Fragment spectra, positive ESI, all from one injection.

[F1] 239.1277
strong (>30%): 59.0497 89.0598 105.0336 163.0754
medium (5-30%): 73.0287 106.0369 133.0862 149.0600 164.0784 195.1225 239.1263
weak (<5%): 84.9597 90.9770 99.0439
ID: C13H19O4+; most likely C13H18O4 as [M+H]+. No structure assigned. (p = 0.94). Eluted at 6 s.
Annotated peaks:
- 59.0497: C3H7O+
- 73.0287: C3H5O2+
- 89.0598: C4H9O2+
- 99.0439: C5H7O2+
- 105.0336: C7H5O+
- 133.0862: C6H13O3+
- 149.0600: C9H9O2+
- 163.0754: C10H11O2+
- 239.1263: C13H19O4+ precursor
Chance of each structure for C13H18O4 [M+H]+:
- 2-[2-(2-methoxyethoxy)ethoxy]-1-phenylethanone, COCCOCCOCC(=O)c1ccccc1 0.14
- 1-(2-hydroxypropoxy)propan-2-yl benzoate, CC(O)COCC(C)OC(=O)c1ccccc1 0.09
- none of these 0.77

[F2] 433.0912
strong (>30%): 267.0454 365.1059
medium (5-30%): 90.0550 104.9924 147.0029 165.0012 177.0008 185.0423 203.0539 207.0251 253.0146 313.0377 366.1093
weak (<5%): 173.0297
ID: No annotation. Eluted at 17 s.

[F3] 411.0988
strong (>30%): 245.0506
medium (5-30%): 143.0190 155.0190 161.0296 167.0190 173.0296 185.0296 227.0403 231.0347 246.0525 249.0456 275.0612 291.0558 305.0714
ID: No confident match or formula. Eluted at 17 s.

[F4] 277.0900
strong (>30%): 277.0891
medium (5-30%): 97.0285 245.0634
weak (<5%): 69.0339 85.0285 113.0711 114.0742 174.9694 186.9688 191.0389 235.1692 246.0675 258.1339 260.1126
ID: C9H18NaO8+; most likely C9H18O8 as [M+Na]+. No structure assigned. (p = 0.93). Eluted at 20 s.
Annotated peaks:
- 69.0339: C4H5O+
- 85.0285: C4H5O2+
- 97.0285: C5H5O2+
- 245.0634: C8H14NaO7+
- 277.0891: C9H18NaO8+ precursor
Chance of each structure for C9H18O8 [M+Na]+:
- 2-methoxy-6-(1,2,3-trihydroxypropyl)oxane-3,4,5-triol, COC1OC(C(O)C(O)CO)C(O)C(O)C1O 0.10
- COC1(CO)OC(C(O)CO)C(O)C(O)C1O (in silico) 0.05
- none of these 0.85

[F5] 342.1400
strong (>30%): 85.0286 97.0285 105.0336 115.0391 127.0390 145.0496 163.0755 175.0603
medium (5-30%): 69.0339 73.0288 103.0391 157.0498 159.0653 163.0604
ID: C12H24NO10+; most likely C12H20O10 as [M+NH4]+. No structure assigned. (p = 0.97). Eluted at 21 s.
Annotated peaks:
- 69.0339: C4H5O+
- 73.0288: C3H5O2+
- 85.0286: C4H5O2+
- 97.0285: C5H5O2+
- 103.0391: C4H7O3+
- 105.0336: C7H5O+
- 115.0391: C5H7O3+
- 127.0390: C6H7O3+
- 145.0496: C6H9O4+
- 157.0498: C7H9O4+
- 159.0653: C7H11O4+
- 163.0604: C6H11O5+
- 163.0755: C10H11O2+
- 175.0603: C7H11O5+

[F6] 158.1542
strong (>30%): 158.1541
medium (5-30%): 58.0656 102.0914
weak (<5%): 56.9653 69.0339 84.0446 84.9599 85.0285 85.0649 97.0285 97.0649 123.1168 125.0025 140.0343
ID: The ion is C9H20NO+. (p = 0.95). Eluted at 22 s.
Annotated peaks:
- 58.0656: C3H8N+
- 69.0339: C4H5O+
- 85.0649: C5H9O+
- 102.0914: C5H12NO+
- 123.1168: C9H15+
- 158.1541: C9H20NO+ precursor
Chance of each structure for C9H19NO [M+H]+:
- 2,2,6,6-Tetramethyl-4-piperidinol, CC1(C)CC(O)CC(C)(C)N1 0.38
- none of these 0.62

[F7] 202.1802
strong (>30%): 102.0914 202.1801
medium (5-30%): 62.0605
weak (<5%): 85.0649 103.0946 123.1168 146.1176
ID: [M+H]+, C11H23NO2, C1(C)(C)CC(O)CC(C)(C)N1CCO, 4-Hydroxy-1-(2-hydroxyethyl)-2,2,6,6-tetramethylpiperidine [level 2]. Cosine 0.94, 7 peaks. Eluted at 22 s.
Annotated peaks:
- 62.0605: C2H8NO+
- 85.0649: C5H9O+
- 102.0914: C5H12NO+
- 123.1168: C9H15+
- 146.1176: C7H16NO2+
- 202.1801: C11H24NO2+ precursor

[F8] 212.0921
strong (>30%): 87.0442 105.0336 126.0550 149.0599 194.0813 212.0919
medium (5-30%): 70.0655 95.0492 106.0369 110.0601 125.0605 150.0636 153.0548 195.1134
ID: The ion is C10H14NO4+. (p = 0.99). Eluted at 24 s.
Annotated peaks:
- 70.0655: C4H8N+
- 87.0442: C4H7O2+
- 95.0492: C6H7O+
- 105.0336: C7H5O+
- 110.0601: C6H8NO+
- 125.0605: C7H9O2+
- 126.0550: C6H8NO2+
- 149.0599: C9H9O2+
- 153.0548: C8H9O3+
- 194.0813: C10H12NO3+
- 212.0919: C10H14NO4+ precursor

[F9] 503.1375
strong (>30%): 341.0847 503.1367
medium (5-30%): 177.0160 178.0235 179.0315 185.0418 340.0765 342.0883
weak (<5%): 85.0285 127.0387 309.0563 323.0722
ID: C19H28NaO14+; most likely C19H28O14 as [M+Na]+. No structure assigned. Likely class: Organooxygen compounds. (p = 0.99). Eluted at 27 s.
Annotated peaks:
- 177.0160: C7H6NaO4+
- 178.0235: C7H7NaO4+•
- 179.0315: C7H8NaO4+
- 185.0418: C6H10NaO5+
- 340.0765: C13H17NaO9+•
- 341.0847: C13H18NaO9+
- 503.1367: C19H28NaO14+ precursor
Chance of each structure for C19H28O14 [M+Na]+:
- COc1cc(O)cc(OC2OC(CO)C(O)C(O)C2O)c1OC1OC(CO)C(O)C(O)C1O (in silico) 0.11
- COc1c(OC2OC(CO)C(O)C(O)C2O)ccc(OC2OC(CO)C(O)C(O)C2O)c1O (in silico) 0.04
- COc1cc(OC2OC(CO)C(O)C(O)C2O)cc(O)c1OC1OC(CO)C(O)C(O)C1O (in silico) 0.04
- none of these 0.81

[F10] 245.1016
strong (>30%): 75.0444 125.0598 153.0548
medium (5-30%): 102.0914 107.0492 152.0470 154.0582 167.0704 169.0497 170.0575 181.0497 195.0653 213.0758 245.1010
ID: C11H17O6+; most likely C11H16O6 as [M+H]+. No structure assigned. (p = 0.96). Eluted at 27 s.
Annotated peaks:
- 75.0444: C3H7O2+
- 107.0492: C7H7O+
- 125.0598: C7H9O2+
- 152.0470: C8H8O3+•
- 153.0548: C8H9O3+
- 167.0704: C9H11O3+
- 169.0497: C8H9O4+
- 170.0575: C8H10O4+•
- 181.0497: C9H9O4+
- 195.0653: C10H11O4+
- 213.0758: C10H13O5+
- 245.1010: C11H17O6+ precursor

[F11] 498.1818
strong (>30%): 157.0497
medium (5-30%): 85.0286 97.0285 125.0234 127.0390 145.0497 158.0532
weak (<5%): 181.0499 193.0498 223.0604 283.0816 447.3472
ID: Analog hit: Orcinol gentiobioside | Cc1cc(O)cc(OC2OC(COC3OC(CO)C(O)C(O)C3O)C(O)C(O)C2O)c1 | [M+NH4]+ | delta +31.9898 | +O2. So [M+NH4]+ of C19H28O14. Probably two more oxygens; the site is not known. Treat the relationship as a lead only. Eluted at 27 s.
Annotated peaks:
- 85.0286: C4H5O2+
- 97.0285: C5H5O2+
- 127.0390: C6H7O3+
- 145.0497: C6H9O4+
- 157.0497: C7H9O4+
- 181.0499: C9H9O4+
- 223.0604: C11H11O5+

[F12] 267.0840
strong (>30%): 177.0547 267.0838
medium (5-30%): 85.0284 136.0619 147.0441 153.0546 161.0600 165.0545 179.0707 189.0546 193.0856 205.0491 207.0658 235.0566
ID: The ion is C11H16NaO6+. Another ion of the same compound would help confirm this. (p = 0.95). Eluted at 28 s.
Annotated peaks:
- 85.0284: C4H5O2+
- 147.0441: C9H7O2+
- 153.0546: C8H9O3+
- 161.0600: C10H9O2+
- 165.0545: C9H9O3+
- 177.0547: C10H9O3+
- 179.0707: C10H11O3+
- 189.0546: C11H9O3+
- 193.0856: C11H13O3+
- 207.0658: C11H11O4+
- 235.0566: C10H12NaO5+
- 267.0838: C11H16NaO6+ precursor

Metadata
Organism: Homo sapiens
MS platform: Q Exactive
Material: arm skin swab
Time: day 1
Extract: ethanol-water (9:1)
Method: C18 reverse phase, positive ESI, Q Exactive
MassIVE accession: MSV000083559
